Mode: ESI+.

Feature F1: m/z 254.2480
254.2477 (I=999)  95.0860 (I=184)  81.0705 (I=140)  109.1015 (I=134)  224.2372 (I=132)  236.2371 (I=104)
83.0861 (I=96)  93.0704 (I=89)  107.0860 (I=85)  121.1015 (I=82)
Composition C16H32NO+; not identified further. It comes off at 285 s.

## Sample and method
Organism listed for the study: Homo sapiens
Instrument: Q Exactive
Preparation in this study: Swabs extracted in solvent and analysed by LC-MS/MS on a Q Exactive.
Material: car surface swab
Area: driver
Project: MS Group 3 through 3
Tags: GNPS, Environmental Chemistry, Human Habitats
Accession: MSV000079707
